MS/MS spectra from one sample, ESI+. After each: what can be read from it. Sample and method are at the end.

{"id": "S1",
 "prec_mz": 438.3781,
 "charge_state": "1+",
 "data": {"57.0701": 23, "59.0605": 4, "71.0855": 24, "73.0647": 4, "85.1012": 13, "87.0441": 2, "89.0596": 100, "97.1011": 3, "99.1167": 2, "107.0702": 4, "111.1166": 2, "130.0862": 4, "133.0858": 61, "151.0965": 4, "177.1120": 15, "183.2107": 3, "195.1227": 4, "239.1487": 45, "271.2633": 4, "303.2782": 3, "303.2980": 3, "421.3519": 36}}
Likely formula C23H48O6 ([M+NH4]+, ion C23H52NO6+). Class: Organooxygen compounds. Estimated probability 0.99. It comes off at 16.0 min.
Ranked candidates for C23H48O6 [M+NH4]+: 2-[2-[2-[2-(2-tridecoxyethoxy)ethoxy]ethoxy]ethoxy]ethanol, CCCCCCCCCCCCCOCCOCCOCCOCCOCCO: 30%; other: 70%

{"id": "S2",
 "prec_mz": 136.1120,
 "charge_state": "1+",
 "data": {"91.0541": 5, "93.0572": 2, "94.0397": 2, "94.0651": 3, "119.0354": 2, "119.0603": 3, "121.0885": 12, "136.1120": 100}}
Fragments: 94.0651 C6H8N+, 91.0541 C7H7+. The ion is C9H14N+. Estimated probability 1.00. It comes off at 16.4 min.

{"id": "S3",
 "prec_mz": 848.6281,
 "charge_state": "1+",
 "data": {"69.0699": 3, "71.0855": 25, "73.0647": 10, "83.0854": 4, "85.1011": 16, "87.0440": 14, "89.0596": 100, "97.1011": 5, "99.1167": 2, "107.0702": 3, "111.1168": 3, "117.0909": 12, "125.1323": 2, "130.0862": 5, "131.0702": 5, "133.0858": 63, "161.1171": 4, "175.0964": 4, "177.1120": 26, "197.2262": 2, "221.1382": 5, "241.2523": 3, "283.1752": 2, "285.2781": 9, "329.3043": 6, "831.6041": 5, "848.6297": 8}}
Likely formula C42H86O15 ([M+NH4]+, ion C42H90NO15+). Estimated probability 0.94. It comes off at 16.5 min.
Ranked candidates for C42H86O15 [M+NH4]+: CCCCCCCCCCCCCCOCCOCCOCCOCCOCCOCCOCCOCCOCCOCCOCCOCCOCCOCCO: 30%; other: 70%

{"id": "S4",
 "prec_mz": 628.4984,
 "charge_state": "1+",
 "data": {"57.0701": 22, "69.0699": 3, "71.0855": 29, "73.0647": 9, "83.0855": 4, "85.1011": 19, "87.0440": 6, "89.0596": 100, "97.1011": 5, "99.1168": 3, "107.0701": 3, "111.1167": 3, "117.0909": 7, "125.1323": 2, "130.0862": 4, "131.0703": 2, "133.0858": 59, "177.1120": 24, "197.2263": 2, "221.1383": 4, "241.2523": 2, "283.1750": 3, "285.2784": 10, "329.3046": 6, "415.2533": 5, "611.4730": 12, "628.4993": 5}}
Assigned ions: 177.1120 C8H17O4+, 133.0858 C6H13O3+, 89.0596 C4H9O2+, 85.1011 C6H13+, 71.0855 C5H11+, 57.0701 C4H9+. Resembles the [M+NH4]+ spectrum of Polidocanol (CCCCCCCCCCCCOCCOCCOCCOCCOCCOCCOCCOCCOCCO, m/z 600.4681); the precursor differs by +C2H4. (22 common, 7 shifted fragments) So [M+NH4]+ of C32H66O10. Likely change: C2H4 more (chain two carbons longer, or two methyls). It comes off at 16.7 min.

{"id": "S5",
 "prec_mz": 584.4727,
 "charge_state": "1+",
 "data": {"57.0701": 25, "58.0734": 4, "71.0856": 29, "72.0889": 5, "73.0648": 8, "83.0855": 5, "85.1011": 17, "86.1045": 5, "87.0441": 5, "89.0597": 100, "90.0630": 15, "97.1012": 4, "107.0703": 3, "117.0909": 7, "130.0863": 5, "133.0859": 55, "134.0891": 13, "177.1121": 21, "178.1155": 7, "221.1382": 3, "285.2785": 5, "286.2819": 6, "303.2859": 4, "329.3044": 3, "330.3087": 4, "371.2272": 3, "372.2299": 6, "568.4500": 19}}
Fragments: 177.1121 C8H17O4+, 133.0859 C6H13O3+, 89.0597 C4H9O2+, 85.1011 C6H13+, 71.0856 C5H11+, 57.0701 C4H9+. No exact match. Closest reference: Polidocanol, CCCCCCCCCCCCOCCOCCOCCOCCOCCOCCOCCOCCOCCO ([M+NH4]+ 600.4681), shifted by -15.9949 (-O). (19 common, 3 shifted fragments) So [M+NH4]+ of C30H62O9. The scaffold is a hypothesis. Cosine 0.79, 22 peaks. It comes off at 16.8 min.

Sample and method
Organism: Komagataella phaffii
MS platform: Q Exactive HF
Study design: Untargeted LC-MS/MS metabolomics of the yeast Komagataella phaffii measured in positive ion mode on a reverse phase column. The runs are three replicate injections with no treatment groups.
Sample: method: reverse phase, positive mode, DDA, Q Exactive HF
Dataset: Komagataella phaffii metabolites RP ACN
MassIVE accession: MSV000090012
